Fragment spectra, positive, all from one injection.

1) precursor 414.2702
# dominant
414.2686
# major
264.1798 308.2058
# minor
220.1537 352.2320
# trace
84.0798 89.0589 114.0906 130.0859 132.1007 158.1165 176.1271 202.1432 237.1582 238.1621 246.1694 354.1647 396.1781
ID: Likely formula C18H39NO9 ([M+H]+, ion C18H40NO9+). Eluted at 2.1 min.
Peak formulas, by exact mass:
- 414.2686 C18H40NO9+ precursor
- 352.2320 C16H34NO7+ (loss of C2H6O2)
- 308.2058 C14H30NO6+
- 264.1798 C12H26NO5+
- 220.1537 C10H22NO4+

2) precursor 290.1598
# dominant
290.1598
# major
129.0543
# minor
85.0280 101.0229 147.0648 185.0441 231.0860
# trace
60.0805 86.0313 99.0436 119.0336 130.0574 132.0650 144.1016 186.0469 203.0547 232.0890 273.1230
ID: CAR 6:1;O2, C13H23NO6, [M+H]+; acylcarnitine by its class-specific fragments. Eluted at 2.3 min.
Peak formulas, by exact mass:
- 290.1598 C13H24NO6+ precursor
- 231.0860 C10H15O6+ (loss of C3H9N)
- 203.0547 C8H11O6+ (loss of C5H13N)
- 147.0648 C6H11O4+
- 144.1016 C7H14NO2+
- 129.0543 C6H9O3+
- 101.0229 C4H5O3+
- 99.0436 C5H7O2+
- 85.0280 C4H5O2+
- 60.0805 C3H10N+

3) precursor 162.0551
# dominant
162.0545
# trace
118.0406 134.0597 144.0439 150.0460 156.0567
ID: Likely formula C9H7NO2 ([M+H]+, ion C9H8NO2+). Eluted at 2.8 min.
Peak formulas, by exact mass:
- 162.0545 C9H8NO2+ precursor
- 144.0439 C9H6NO+ (loss of H2O)
- 134.0597 C8H8NO+ (loss of CO)
- 118.0406 C8H6O+•
Structure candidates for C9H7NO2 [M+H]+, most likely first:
- 7-Methylisatin, Cc1cccc2c1NC(=O)C2=O (0.28)
- 2H-1,2-benzoxazine-8-carbaldehyde, O=Cc1cccc2c1ONC=C2 (0.03)
- Jineol, Oc1cnc2c(O)cccc2c1 (0.03)
- not listed (0.66)

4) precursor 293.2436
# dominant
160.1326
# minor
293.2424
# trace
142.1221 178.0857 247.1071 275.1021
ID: [M+H]+ of C14H32N2O4: Edetol, CC(O)CN(CCN(CC(C)O)CC(C)O)CC(C)O. Class: Organonitrogen compounds. Eluted at 1.6 min.
Peak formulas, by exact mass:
- 293.2424 C14H33N2O4+ precursor
- 160.1326 C8H18NO2+ (*CCN(CC(C)O)CC(C)O)
Structure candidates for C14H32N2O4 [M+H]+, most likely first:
- Edetol, CC(O)CN(CCN(CC(C)O)CC(C)O)CC(C)O (0.94)
- not listed (0.06)

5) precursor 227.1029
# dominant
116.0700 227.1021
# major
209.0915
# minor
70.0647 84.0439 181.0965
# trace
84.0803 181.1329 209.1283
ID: Neutral formula C10H14N2O4 ([M+H]+); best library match PyroGlu-Pro, SMILES C1(C(=O)N2CCCC2C(=O)O)CCC(=O)N1. Compound class: Organic acids and derivatives / Carboxylic acids and derivatives. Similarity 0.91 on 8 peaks. Eluted at 1.5 min.
Peak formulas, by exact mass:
- 227.1021 C10H15N2O4+ precursor
- 209.0915 C10H13N2O3+ (loss of H2O)
- 181.0965 C9H13N2O2+ (loss of CH2O2)
- 116.0700 C5H10NO2+
- 84.0803 C5H10N+
- 84.0439 C4H6NO+ (*C1CCC(=O)N1)
- 70.0647 C4H8N+ pyrrolinium (proline/pyrrolidine immonium)

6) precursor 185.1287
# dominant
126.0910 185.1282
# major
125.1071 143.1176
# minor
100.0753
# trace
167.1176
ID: The ion is C9H17N2O2+. Eluted at 1.9 min.
Peak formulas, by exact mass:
- 185.1282 C9H17N2O2+ precursor
- 143.1176 C7H15N2O+ (loss of C2H2O)
- 126.0910 C7H12NO+ (loss of C2H5NO)
- 125.1071 C7H13N2+ (loss of C2H4O2)
- 100.0753 C5H10NO+ (loss of C4H7NO)

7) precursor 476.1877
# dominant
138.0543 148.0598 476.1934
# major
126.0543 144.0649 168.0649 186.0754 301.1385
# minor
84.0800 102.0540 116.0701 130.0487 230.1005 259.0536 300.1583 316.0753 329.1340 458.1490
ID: Tentative: (anNAM)-Ae (C19H29N3O11, [M+H]+), CC(=O)NC1C2OCC(O2)C(O)C1OC(C)C(=O)NC(C)C(=O)NC(CCC(=O)O)C(=O)O, or a close isomer. (Organic acids and derivatives / Carboxylic acids and derivatives). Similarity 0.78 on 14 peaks. Eluted at 2.3 min.
Peak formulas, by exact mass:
- 329.1340 C14H21N2O7+
- 301.1385 C13H21N2O6+
- 186.0754 C8H12NO4+
- 168.0649 C8H10NO3+
- 148.0598 C5H10NO4+
- 144.0649 C6H10NO3+
- 138.0543 C7H8NO2+
- 130.0487 C5H8NO3+
- 126.0543 C6H8NO2+
- 116.0701 C5H10NO2+
- 102.0540 C4H8NO2+
- 84.0800 C5H10N+

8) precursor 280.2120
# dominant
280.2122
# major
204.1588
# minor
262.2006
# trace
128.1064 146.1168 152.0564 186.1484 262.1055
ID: Likely formula C13H29NO5 ([M+H]+, ion C13H30NO5+). Eluted at 1.5 min.
Peak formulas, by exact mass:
- 280.2122 C13H30NO5+ precursor
- 262.2006 C13H28NO4+ (loss of H2O)
- 204.1588 C10H22NO3+ (loss of C3H8O2)
- 186.1484 C10H20NO2+ (loss of C3H10O3)
- 128.1064 C7H14NO+

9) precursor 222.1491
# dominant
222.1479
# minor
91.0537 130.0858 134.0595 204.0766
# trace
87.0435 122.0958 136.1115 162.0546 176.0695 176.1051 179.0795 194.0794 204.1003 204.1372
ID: The ion is C13H20NO2+. Eluted at 2.1 min.
Peak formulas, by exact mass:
- 222.1479 C13H20NO2+ precursor
- 204.1372 C13H18NO+ (loss of H2O)
- 136.1115 C9H14N+ (loss of C4H6O2)
- 134.0595 C8H8NO+ (loss of C5H12O)
- 130.0858 C6H12NO2+ (loss of C7H8)
- 122.0958 C8H12N+
- 91.0537 C7H7+
- 87.0435 C4H7O2+

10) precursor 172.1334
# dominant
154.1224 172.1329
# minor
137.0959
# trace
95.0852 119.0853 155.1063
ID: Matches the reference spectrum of gabapentin. Formula C9H17NO2, ion [M+H]+, structure NCC1(CC(=O)O)CCCCC1. Belongs to Organic acids and derivatives > Carboxylic acids and derivatives. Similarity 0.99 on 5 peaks. Eluted at 2.4 min.
Peak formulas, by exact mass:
- 172.1329 C9H18NO2+ precursor
- 155.1063 C9H15O2+ (loss of NH3)
- 154.1224 C9H16NO+ (loss of H2O)
- 137.0959 C9H13O+ (loss of H2O + NH3)
- 119.0853 C9H11+ (loss of 2 H2O + NH3)
- 95.0852 C7H11+ (loss of C2H7NO2)

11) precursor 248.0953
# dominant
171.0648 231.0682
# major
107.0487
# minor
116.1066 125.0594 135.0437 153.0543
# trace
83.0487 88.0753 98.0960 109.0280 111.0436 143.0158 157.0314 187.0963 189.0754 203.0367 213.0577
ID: Ion formula probably C10H18NO4S+. Eluted at 2.0 min.
Peak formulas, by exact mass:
- 231.0682 C10H15O4S+ (loss of NH3)
- 171.0648 C8H11O4+ (loss of C2H7NS)
- 153.0543 C8H9O3+ (loss of C2H9NOS)
- 143.0158 C6H7O2S+
- 135.0437 C8H7O2+
- 125.0594 C7H9O2+
- 107.0487 C7H7O+

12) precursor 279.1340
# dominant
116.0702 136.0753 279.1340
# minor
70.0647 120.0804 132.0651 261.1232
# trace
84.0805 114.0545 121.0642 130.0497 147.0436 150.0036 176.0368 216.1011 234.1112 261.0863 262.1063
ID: Neutral formula C14H18N2O4 ([M+H]+); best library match tyrosyl-proline, SMILES NC(Cc1ccc(O)cc1)C(=O)N1CCCC1C(=O)O. Compound class: Organic acids and derivatives / Carboxylic acids and derivatives. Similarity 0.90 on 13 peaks. Eluted at 1.9 min.
Peak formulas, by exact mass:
- 279.1340 C14H19N2O4+ precursor
- 262.1063 C14H16NO4+ (loss of NH3)
- 234.1112 C13H16NO3+ (loss of CH3NO)
- 216.1011 C13H14NO2+ (loss of CH5NO2)
- 147.0436 C9H7O2+
- 136.0753 C8H10NO+ tyrosine immonium
- 132.0651 C5H10NO3+
- 121.0642 C8H9O+
- 120.0804 C8H10N+ phenylalanine immonium
- 116.0702 C5H10NO2+ (*N1CCCC1C(=O)O)
- 114.0545 C5H8NO2+ (*N1CCCC1C(=O)O)
- 84.0805 C5H10N+
- 70.0647 C4H8N+ pyrrolinium (proline/pyrrolidine immonium)

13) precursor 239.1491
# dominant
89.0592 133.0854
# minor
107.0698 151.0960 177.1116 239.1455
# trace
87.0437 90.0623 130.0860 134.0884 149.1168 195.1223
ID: The ion is C10H23O6+. Class: Organooxygen compounds. May be an in-source fragment. Eluted at 2.2 min.
Peak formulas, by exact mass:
- 239.1455 C10H23O6+ precursor
- 195.1223 C8H19O5+ (loss of C2H4O)
- 177.1116 C8H17O4+ (loss of C2H6O2)
- 151.0960 C6H15O4+ (loss of C4H8O2)
- 133.0854 C6H13O3+
- 107.0698 C4H11O3+
- 89.0592 C4H9O2+

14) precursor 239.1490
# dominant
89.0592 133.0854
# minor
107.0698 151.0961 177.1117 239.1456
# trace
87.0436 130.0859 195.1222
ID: The ion is C10H23O6+. Class: Organooxygen compounds. May be an in-source fragment. Eluted at 1.7 min.
Peak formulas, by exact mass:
- 239.1456 C10H23O6+ precursor
- 195.1222 C8H19O5+ (loss of C2H4O)
- 177.1117 C8H17O4+ (loss of C2H6O2)
- 151.0961 C6H15O4+ (loss of C4H8O2)
- 133.0854 C6H13O3+
- 107.0698 C4H11O3+
- 89.0592 C4H9O2+

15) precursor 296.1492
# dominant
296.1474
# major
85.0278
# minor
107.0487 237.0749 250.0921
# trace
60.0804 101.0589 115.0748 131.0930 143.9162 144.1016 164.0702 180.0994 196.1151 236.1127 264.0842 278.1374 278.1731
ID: The ion is C15H22NO5+. Class: Fatty Acyls. Eluted at 2.3 min.
Peak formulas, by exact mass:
- 296.1474 C15H22NO5+ precursor
- 278.1374 C15H20NO4+ (loss of H2O)
- 237.0749 C12H13O5+ (loss of C3H9N)
- 144.1016 C7H14NO2+
- 115.0748 C6H11O2+
- 107.0487 C7H7O+
- 85.0278 C4H5O2+
- 60.0804 C3H10N+

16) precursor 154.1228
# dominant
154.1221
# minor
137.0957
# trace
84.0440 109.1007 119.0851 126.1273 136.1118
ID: The ion is C9H16NO+. Eluted at 2.4 min.
Peak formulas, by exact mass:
- 154.1221 C9H16NO+ precursor
- 137.0957 C9H13O+ (loss of NH3)
- 136.1118 C9H14N+ (loss of H2O)
- 126.1273 C8H16N+ (loss of CO)
- 119.0851 C9H11+ (loss of H2O + NH3)
- 109.1007 C8H13+ (loss of CH3NO)
- 84.0440 C4H6NO+ (loss of C5H10)

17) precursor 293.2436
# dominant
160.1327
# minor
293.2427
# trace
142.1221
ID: [M+H]+ of C14H32N2O4: Edetol, CC(O)CN(CCN(CC(C)O)CC(C)O)CC(C)O. Class: Organonitrogen compounds. Eluted at 1.2 min.
Peak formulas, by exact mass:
- 293.2427 C14H33N2O4+ precursor
- 160.1327 C8H18NO2+ (*CCN(CC(C)O)CC(C)O)
Structure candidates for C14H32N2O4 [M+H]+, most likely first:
- Edetol, CC(O)CN(CCN(CC(C)O)CC(C)O)CC(C)O (0.94)
- not listed (0.06)

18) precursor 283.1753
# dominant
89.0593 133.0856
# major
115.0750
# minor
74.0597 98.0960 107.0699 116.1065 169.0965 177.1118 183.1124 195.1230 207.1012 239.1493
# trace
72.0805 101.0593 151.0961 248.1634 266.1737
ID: The ion is C12H27O7+. May be an in-source fragment. Eluted at 2.6 min.
Peak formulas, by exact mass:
- 195.1230 C8H19O5+ (loss of C4H8O2)
- 177.1118 C8H17O4+
- 133.0856 C6H13O3+
- 115.0750 C6H11O2+
- 107.0699 C4H11O3+
- 89.0593 C4H9O2+

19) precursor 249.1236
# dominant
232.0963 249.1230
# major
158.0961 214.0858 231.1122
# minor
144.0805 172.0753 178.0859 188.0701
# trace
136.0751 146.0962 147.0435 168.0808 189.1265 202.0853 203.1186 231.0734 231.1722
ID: Likely formula C13H16N2O3 ([M+H]+, ion C13H17N2O3+). Eluted at 2.4 min.
Peak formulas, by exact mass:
- 249.1230 C13H17N2O3+ precursor
- 232.0963 C13H14NO3+ (loss of NH3)
- 231.1122 C13H15N2O2+ (loss of H2O)
- 214.0858 C13H12NO2+ (loss of H2O + NH3)
- 188.0701 C11H10NO2+ (loss of C2H7NO)
- 178.0859 C10H12NO2+ (loss of C3H5NO)
- 172.0753 C11H10NO+ (loss of C2H7NO2)
- 158.0961 C11H12N+ (loss of C2H5NO3)
- 146.0962 C10H12N+
- 144.0805 C10H10N+
- 136.0751 C8H10NO+
Structure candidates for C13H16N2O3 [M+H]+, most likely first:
- 2-amino-3-[2-(2-hydroxyethyl)-1H-indol-3-yl]propanoic acid, NC(Cc1c(CCO)[nH]c2ccccc12)C(=O)O (0.19)
- NC(CC12OCCC1Nc1ccccc12)C(=O)O (0.03)
- NC(CC12CCOC1Nc1ccccc12)C(=O)O (0.03)
- not listed (0.75)

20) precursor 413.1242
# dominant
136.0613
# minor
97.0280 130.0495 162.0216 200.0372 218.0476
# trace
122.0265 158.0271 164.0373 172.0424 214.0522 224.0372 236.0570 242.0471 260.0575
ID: Likely formula C15H20N6O6S ([M+H]+, ion C15H21N6O6S+). Class: 5'-deoxyribonucleosides. Eluted at 1.2 min.
Peak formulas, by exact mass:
- 218.0476 C8H12NO4S+
- 200.0372 C8H10NO3S+
- 162.0216 C5H8NO3S+
- 136.0613 C5H6N5+
- 130.0495 C5H8NO3+
- 97.0280 C5H5O2+
Structure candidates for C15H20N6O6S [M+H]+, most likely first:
- CC(=O)NC(CSCC1OC(n2cnc3c(N)ncnc32)C(O)C1O)C(=O)O (in silico) (0.22)
- not listed (0.78)

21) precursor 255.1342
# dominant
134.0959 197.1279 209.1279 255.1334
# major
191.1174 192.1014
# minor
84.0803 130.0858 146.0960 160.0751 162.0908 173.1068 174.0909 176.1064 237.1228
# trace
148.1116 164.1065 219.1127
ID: Likely formula C12H18N2O4 ([M+H]+, ion C12H19N2O4+). Eluted at 2.2 min.
Peak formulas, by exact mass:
- 255.1334 C12H19N2O4+ precursor
- 237.1228 C12H17N2O3+ (loss of H2O)
- 209.1279 C11H17N2O2+ (loss of CH2O2)
- 197.1279 C10H17N2O2+ (loss of C2H2O2)
- 192.1014 C11H14NO2+ (loss of CH5NO2)
- 191.1174 C11H15N2O+ (loss of CH2O2 + H2O)
- 176.1064 C11H14NO+ (loss of CH5NO3)
- 174.0909 C11H12NO+ (loss of CH7NO3)
- 173.1068 C11H13N2+ (loss of CH6O4)
- 164.1065 C10H14NO+ (loss of C2H5NO3)
- 162.0908 C10H12NO+ (loss of C2H7NO3)
- 160.0751 C10H10NO+ (loss of C2H9NO3)
- 148.1116 C10H14N+
- 146.0960 C10H12N+
- 134.0959 C9H12N+
- 130.0858 C6H12NO2+
- 84.0803 C5H10N+
Structure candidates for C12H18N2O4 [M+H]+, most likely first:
- pyrraline, NC(CCCCn1c(C=O)ccc1CO)C(=O)O (0.09)
- NC(CCCCn1cccc1C(=O)CO)C(=O)O (in silico) (0.05)
- not listed (0.86)

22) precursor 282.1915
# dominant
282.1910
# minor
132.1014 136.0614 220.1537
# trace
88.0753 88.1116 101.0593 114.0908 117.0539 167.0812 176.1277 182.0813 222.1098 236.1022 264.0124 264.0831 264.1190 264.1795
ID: Likely formula C12H27NO6 ([M+H]+, ion C12H28NO6+). Eluted at 1.1 min.
Peak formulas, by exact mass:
- 282.1910 C12H28NO6+ precursor
- 264.1795 C12H26NO5+ (loss of H2O)
- 220.1537 C10H22NO4+ (loss of C2H6O2)
- 176.1277 C8H18NO3+
- 132.1014 C6H14NO2+
- 117.0539 C5H9O3+
- 114.0908 C6H12NO+
- 101.0593 C5H9O2+
- 88.1116 C5H14N+
- 88.0753 C4H10NO+
Structure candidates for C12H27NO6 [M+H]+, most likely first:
- OCCOCCOCCOCCN(CCO)CCO (0.11)
- 2-[2-[bis[2-(2-hydroxyethoxy)ethyl]amino]ethoxy]ethanol, OCCOCCN(CCOCCO)CCOCCO (0.05)
- OCCOCCNCCOCCOCCOCCO (0.04)
- not listed (0.80)

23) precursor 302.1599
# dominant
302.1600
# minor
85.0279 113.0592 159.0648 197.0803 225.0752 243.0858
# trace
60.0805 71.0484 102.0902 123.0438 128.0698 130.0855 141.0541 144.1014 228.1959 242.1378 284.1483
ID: CAR 7:2;O2, C14H23NO6, [M+H]+; acylcarnitine by its class-specific fragments. Eluted at 1.9 min.
Peak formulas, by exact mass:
- 302.1600 C14H24NO6+ precursor
- 243.0858 C11H15O6+ (loss of C3H9N)
- 242.1378 C12H20NO4+ (loss of C2H4O2)
- 225.0752 C11H13O5+ (loss of C3H11NO)
- 197.0803 C10H13O4+
- 159.0648 C7H11O4+
- 144.1014 C7H14NO2+
- 141.0541 C7H9O3+
- 123.0438 C7H7O2+
- 113.0592 C6H9O2+
- 85.0279 C4H5O2+
- 60.0805 C3H10N+

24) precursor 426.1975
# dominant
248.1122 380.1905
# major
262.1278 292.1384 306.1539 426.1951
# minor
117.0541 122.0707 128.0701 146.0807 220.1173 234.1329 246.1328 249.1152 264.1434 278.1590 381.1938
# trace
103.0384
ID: The ion is C17H32NO11+. Class: Carboxylic acids and derivatives. Eluted at 2.5 min.
Peak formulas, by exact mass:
- 426.1951 C17H32NO11+ precursor
- 380.1905 C16H30NO9+ (loss of CH2O2)
- 306.1539 C13H24NO7+
- 292.1384 C12H22NO7+
- 278.1590 C12H24NO6+
- 264.1434 C11H22NO6+
- 262.1278 C11H20NO6+
- 248.1122 C10H18NO6+
- 246.1328 C11H20NO5+
- 234.1329 C10H20NO5+
- 220.1173 C9H18NO5+
- 146.0807 C6H12NO3+
- 128.0701 C6H10NO2+
- 117.0541 C5H9O3+
- 103.0384 C4H7O3+

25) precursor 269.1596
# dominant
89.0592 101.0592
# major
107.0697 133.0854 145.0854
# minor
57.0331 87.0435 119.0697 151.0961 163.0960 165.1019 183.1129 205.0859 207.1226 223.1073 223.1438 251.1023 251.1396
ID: Likely formula C11H24O7 ([M+H]+, ion C11H25O7+). Class: Glycerolipids. Eluted at 1.9 min.
Peak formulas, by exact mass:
- 207.1226 C9H19O5+ (loss of C2H6O2)
- 163.0960 C7H15O4+
- 151.0961 C6H15O4+
- 145.0854 C7H13O3+
- 133.0854 C6H13O3+
- 119.0697 C5H11O3+
- 107.0697 C4H11O3+
- 101.0592 C5H9O2+
- 89.0592 C4H9O2+
- 87.0435 C4H7O2+
- 57.0331 C3H5O+
Structure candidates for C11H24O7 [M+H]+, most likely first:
- 1,3-bis[2-(2-hydroxyethoxy)ethoxy]propan-2-ol, OCCOCCOCC(O)COCCOCCO (0.15)
- OCCOCCOCCOCC(O)COCCO (in silico) (0.08)
- OCCOCCOCCOCCOCC(O)CO (0.08)
- 2-[2-[1,3-bis(2-hydroxyethoxy)propan-2-yloxy]ethoxy]ethanol, OCCOCCOC(COCCO)COCCO (0.04)
- not listed (0.65)

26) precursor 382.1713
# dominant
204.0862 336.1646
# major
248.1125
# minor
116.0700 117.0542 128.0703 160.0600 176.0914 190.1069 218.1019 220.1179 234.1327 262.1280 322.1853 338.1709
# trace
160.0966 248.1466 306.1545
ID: The ion is C15H28NO10+. Class: Carboxylic acids and derivatives. Eluted at 2.1 min.
Peak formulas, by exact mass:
- 336.1646 C14H26NO8+ (loss of CH2O2)
- 306.1545 C13H24NO7+ (loss of C2H4O3)
- 262.1280 C11H20NO6+
- 248.1125 C10H18NO6+
- 234.1327 C10H20NO5+
- 220.1179 C9H18NO5+
- 218.1019 C9H16NO5+
- 204.0862 C8H14NO5+
- 190.1069 C8H16NO4+
- 176.0914 C7H14NO4+
- 160.0966 C7H14NO3+
- 160.0600 C6H10NO4+
- 128.0703 C6H10NO2+
- 117.0542 C5H9O3+
- 116.0700 C5H10NO2+

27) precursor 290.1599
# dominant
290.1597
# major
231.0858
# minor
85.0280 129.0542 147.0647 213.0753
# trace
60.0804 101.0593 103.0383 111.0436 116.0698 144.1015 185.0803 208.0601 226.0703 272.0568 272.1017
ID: Fragments are those of a acylcarnitine. Mass fits CAR 6:1;O2, C13H23NO6, as [M+H]+. Eluted at 1.4 min.
Peak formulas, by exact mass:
- 290.1597 C13H24NO6+ precursor
- 231.0858 C10H15O6+ (loss of C3H9N)
- 213.0753 C10H13O5+ (loss of C3H11NO)
- 147.0647 C6H11O4+
- 144.1015 C7H14NO2+
- 129.0542 C6H9O3+
- 111.0436 C6H7O2+
- 103.0383 C4H7O3+
- 101.0593 C5H9O2+
- 85.0280 C4H5O2+
- 60.0804 C3H10N+

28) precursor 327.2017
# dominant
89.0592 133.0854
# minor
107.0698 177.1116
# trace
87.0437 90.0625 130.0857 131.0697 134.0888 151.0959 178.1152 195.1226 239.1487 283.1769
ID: The ion is C14H31O8+. Class: Organooxygen compounds. Eluted at 2.6 min.
Peak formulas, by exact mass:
- 177.1116 C8H17O4+
- 133.0854 C6H13O3+
- 107.0698 C4H11O3+
- 89.0592 C4H9O2+

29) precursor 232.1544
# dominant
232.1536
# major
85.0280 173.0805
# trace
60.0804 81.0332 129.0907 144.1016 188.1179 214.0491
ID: CAR 4:0, C11H21NO4, [M+H]+; acylcarnitine by its class-specific fragments. Eluted at 1.8 min.
Peak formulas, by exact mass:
- 232.1536 C11H22NO4+ precursor
- 173.0805 C8H13O4+ (loss of C3H9N)
- 144.1016 C7H14NO2+ (loss of C4H8O2)
- 85.0280 C4H5O2+
- 60.0804 C3H10N+

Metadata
Source given for the study: environmental samples
Mass spectrometer: LTQ Orbitrap Elite
Sample: latitude and longitude as deposited: 32.55 N, 117.08 W; method: LC-MS/MS positive mode, LTQ Orbitrap Elite; setting: river water (Tijuana River); site: Tijuana River; extract: PPL solid-phase extraction; material: seawater or river water
Project: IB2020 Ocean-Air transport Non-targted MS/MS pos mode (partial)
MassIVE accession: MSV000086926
